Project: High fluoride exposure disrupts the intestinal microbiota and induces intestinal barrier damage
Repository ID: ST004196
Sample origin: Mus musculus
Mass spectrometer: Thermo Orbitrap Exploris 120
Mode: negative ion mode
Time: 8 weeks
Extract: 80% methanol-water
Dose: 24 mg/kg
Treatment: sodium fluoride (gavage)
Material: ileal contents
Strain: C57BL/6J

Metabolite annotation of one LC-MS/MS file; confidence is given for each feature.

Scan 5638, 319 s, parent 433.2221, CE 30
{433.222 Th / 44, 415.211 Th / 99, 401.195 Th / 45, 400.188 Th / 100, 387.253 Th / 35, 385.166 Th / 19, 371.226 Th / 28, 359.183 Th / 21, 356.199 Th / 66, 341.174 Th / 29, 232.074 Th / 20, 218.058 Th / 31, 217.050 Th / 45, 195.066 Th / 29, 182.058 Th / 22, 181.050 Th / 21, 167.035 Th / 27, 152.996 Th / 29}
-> Ion formula C24H33O7-; adduct and structure open. (p = 0.99).
Fragment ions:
  433.222 C24H33O7- (precursor)
  415.211 C24H31O6- (loss of H2O)
  401.195 C23H29O6- (loss of CH4O)
  400.188 C23H28O6-•
  356.199 C22H28O4-•
  232.074 C13H12O4-•
  218.058 C12H10O4-•
  217.050 C12H9O4-
  195.066 C10H11O4-
  182.058 C9H10O4-•
  181.050 C9H9O4-
  167.035 C8H7O4-

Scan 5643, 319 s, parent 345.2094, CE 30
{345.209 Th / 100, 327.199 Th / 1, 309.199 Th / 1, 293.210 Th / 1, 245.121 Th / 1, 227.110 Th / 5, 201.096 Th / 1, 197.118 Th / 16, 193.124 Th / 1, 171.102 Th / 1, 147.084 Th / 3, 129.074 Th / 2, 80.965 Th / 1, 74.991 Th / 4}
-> Likely formula C18H34O4S ([M-H]-, ion C18H33O4S-). Likely class: Fatty Acyls. (p = 0.96).
Fragment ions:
  345.209 C18H33O4S- (precursor)
  327.199 C18H31O3S- (loss of H2O)
  245.121 C12H21O3S- (loss of C6H12O)
  227.110 C12H19O2S- (loss of C6H14O2)
  197.118 C11H17O3- (loss of C7H16OS)
  171.102 C9H15O3- (loss of C9H18OS)
  147.084 C7H15OS- (loss of C11H18O3)
  129.074 C7H13S-
  74.991 C2H3OS-

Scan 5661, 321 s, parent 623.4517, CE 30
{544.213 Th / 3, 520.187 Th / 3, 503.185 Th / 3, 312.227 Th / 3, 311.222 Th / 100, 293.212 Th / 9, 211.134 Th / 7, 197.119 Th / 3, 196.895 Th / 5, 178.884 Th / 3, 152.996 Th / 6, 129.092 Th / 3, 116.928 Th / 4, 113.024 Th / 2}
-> Ion formula C36H63O8-; adduct and structure open. (p = 0.99).
Fragment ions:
  311.222 C18H31O4-
  293.212 C18H29O3-
  211.134 C12H19O3-

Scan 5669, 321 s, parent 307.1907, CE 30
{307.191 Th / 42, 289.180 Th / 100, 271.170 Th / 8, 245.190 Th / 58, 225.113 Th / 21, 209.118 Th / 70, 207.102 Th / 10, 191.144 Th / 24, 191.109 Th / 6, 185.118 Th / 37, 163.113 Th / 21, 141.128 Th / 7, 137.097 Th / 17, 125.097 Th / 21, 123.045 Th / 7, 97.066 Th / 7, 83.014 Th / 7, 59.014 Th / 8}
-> Likely formula C18H28O4 ([M-H]-, ion C18H27O4-). (p = 0.99).
Fragment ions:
  307.191 C18H27O4- (precursor)
  289.180 C18H25O3- (loss of H2O)
  271.170 C18H23O2- (loss of 2 H2O)
  245.190 C17H25O- (loss of CH2O3)
  225.113 C12H17O4- (loss of C6H10)
  209.118 C12H17O3- (loss of C6H10O)
  207.102 C12H15O3- (loss of C6H12O)
  191.144 C13H19O- (loss of C5H8O3)
  185.118 C10H17O3- (loss of C8H10O)
  163.113 C11H15O- (loss of C7H12O3)
  141.128 C9H17O- (loss of C9H10O3)
  137.097 C9H13O- (loss of C9H14O3)
  125.097 C8H13O- (loss of C10H14O3)
  123.045 C7H7O2- (loss of C11H20O2)
  97.066 C6H9O-
  83.014 C4H3O2-
  59.014 C2H3O2-

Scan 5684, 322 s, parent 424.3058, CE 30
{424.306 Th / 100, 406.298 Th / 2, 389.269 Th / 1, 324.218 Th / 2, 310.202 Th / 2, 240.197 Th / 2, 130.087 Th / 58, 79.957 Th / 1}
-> Likely formula C24H43NO5 ([M-H]-, ion C24H42NO5-). (p = 0.95).
Fragment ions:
  424.306 C24H42NO5- (precursor)
  130.087 C6H12NO2-
